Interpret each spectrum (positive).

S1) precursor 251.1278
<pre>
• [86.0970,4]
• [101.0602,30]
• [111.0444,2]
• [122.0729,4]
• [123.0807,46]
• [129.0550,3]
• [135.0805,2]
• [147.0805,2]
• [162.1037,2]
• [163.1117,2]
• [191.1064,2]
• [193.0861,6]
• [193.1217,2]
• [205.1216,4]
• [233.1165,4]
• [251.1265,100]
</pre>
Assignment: Unknown. Elutes at 0.9 min.

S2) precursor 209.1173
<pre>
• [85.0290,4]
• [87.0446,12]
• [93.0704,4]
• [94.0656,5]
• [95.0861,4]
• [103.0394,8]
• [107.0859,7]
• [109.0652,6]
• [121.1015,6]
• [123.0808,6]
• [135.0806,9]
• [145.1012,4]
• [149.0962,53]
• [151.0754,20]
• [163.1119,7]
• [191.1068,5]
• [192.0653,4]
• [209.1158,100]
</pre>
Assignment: Unassigned. Elutes at 1.1 min.

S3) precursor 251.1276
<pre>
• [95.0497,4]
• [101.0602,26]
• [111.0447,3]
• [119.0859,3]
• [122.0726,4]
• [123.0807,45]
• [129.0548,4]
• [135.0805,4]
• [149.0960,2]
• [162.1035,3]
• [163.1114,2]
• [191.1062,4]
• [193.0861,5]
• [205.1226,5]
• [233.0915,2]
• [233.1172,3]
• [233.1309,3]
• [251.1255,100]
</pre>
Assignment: Unassigned. Elutes at 1.4 min.

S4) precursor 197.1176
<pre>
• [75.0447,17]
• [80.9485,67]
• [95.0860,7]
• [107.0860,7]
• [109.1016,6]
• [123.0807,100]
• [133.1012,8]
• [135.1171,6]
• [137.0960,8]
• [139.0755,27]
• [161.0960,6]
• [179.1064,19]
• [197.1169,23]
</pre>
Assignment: The ion is C11H17O3+. Elutes at 0.7 min.
Annotated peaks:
  197.1169 C11H17O3+ (precursor)
  179.1064 C11H15O2+ (H2O lost)
  161.0960 C11H13O+ (2 H2O lost)
  139.0755 C8H11O2+ (C3H6O lost)
  109.1016 C8H13+ (C3H4O3 lost)
  107.0860 C8H11+ (C3H6O3 lost)
  95.0860 C7H11+ (C4H6O3 lost)
  75.0447 C3H7O2+ (C8H10O lost)

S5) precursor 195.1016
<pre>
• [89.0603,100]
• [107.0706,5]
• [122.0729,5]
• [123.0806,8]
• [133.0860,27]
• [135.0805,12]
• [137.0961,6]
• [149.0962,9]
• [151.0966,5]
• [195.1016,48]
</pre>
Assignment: The ion is C11H15O3+. Elutes at 1.1 min.
Annotated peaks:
  195.1016 C11H15O3+ (precursor)
  107.0706 C4H11O3+ (C7H4 lost)

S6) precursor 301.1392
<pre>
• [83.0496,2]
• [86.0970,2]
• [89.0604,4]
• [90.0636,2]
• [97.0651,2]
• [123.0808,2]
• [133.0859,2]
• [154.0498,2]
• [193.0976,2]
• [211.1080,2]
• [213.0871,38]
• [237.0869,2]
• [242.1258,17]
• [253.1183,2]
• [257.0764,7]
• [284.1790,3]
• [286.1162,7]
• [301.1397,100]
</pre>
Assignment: C13H21N2O6+; most likely C13H20N2O6 as [M+H]+. No structure assigned. Elutes at 1.2 min.
Annotated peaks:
  301.1397 C13H21N2O6+ (precursor)
  286.1162 C12H18N2O6+•
  253.1183 C12H17N2O4+ (CH4O2 lost)
  242.1258 C11H18N2O4+•
  237.0869 C11H13N2O4+ (C2H8O2 lost)
  213.0871 C9H13N2O4+ (C4H8O2 lost)
  211.1080 C10H15N2O3+ (C3H6O3 lost)
  193.0976 C10H13N2O2+ (C3H8O4 lost)
  154.0498 C7H8NO3+ (C6H13NO3 lost)
  97.0651 C6H9O+
  89.0604 C4H9O2+
  86.0970 C5H12N+
  83.0496 C5H7O+
Chance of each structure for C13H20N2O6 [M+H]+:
  0.08 COC1=C(NC=CCO)CC(O)(CO)CC1=NCC(=O)O (in silico)
  0.03 CC=CNC1=C(OC)C(=NCC(=O)O)C(O)C(O)(CO)C1 (in silico)
  0.89 none of these

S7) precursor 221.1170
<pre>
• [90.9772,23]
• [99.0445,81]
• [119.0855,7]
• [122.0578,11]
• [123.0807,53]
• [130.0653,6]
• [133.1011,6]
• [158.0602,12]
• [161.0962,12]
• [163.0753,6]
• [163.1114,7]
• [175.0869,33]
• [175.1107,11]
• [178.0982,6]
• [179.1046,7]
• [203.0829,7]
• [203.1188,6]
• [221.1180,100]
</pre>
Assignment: C13H17O3+; most likely C13H16O3 as [M+H]+. No structure assigned. Elutes at 1.4 min.
Annotated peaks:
  221.1180 C13H17O3+ (precursor)
  163.1114 C11H15O+ (C2H2O2 lost)
  163.0753 C10H11O2+ (C3H6O lost)
  161.0962 C11H13O+ (C2H4O2 lost)
  119.0855 C9H11+ (C4H6O3 lost)
  99.0445 C5H7O2+ (C8H10O lost)
Chance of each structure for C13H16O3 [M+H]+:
  0.11 CCc1ccccc1OC(=O)CCC(C)=O (in silico)
  0.89 none of these

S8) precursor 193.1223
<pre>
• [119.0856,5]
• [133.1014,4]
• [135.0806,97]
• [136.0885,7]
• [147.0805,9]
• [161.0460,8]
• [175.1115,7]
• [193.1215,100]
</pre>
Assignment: The ion is C12H17O2+. Elutes at 1.1 min.
Annotated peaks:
  193.1215 C12H17O2+ (precursor)
  175.1115 C12H15O+ (H2O lost)
  147.0805 C10H11O+ (C2H6O lost)
  119.0856 C9H11+ (C3H6O2 lost)

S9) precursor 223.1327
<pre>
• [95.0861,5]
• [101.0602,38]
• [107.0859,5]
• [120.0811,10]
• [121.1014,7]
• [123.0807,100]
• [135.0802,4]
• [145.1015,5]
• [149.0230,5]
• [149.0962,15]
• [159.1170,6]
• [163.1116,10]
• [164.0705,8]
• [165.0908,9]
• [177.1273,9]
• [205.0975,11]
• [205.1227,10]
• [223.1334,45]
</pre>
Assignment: The ion is C13H19O3+. Elutes at 1.4 min.
Annotated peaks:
  223.1334 C13H19O3+ (precursor)
  205.1227 C13H17O2+ (H2O lost)
  177.1273 C12H17O+ (CH2O2 lost)
  165.0908 C10H13O2+ (C3H6O lost)
  163.1116 C11H15O+ (C2H4O2 lost)
  159.1170 C12H15+ (CH2O2 + H2O lost)
  107.0859 C8H11+ (C5H8O3 lost)
  101.0602 C5H9O2+ (C8H10O lost)
  95.0861 C7H11+ (C6H8O3 lost)

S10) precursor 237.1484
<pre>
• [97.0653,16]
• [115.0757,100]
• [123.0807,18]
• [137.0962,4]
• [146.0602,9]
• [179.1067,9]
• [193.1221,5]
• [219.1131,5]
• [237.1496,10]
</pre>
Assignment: The ion is C14H21O3+. Elutes at 1.0 min.
Annotated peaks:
  237.1496 C14H21O3+ (precursor)
  193.1221 C12H17O2+ (C2H4O lost)
  179.1067 C11H15O2+ (C3H6O lost)
  115.0757 C6H11O2+ (C8H10O lost)
  97.0653 C6H9O+ (C8H12O2 lost)

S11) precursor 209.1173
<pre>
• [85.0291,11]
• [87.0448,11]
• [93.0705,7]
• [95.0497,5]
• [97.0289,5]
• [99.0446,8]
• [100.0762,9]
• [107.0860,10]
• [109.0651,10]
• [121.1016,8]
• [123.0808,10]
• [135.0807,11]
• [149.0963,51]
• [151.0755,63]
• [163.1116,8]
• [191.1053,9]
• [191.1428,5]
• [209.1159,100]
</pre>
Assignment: Not annotated. Elutes at 0.9 min.

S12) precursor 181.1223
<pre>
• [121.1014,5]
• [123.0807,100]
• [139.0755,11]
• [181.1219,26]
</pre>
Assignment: The ion is C11H17O2+. Elutes at 1.1 min.
Annotated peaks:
  181.1219 C11H17O2+ (precursor)
  139.0755 C8H11O2+ (C3H6 lost)

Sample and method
Source given for the study: environmental samples
Instrument: Q Exactive
Material: seawater dissolved organic matter
Method: positive mode
Extract: PPL solid-phase extraction
Study: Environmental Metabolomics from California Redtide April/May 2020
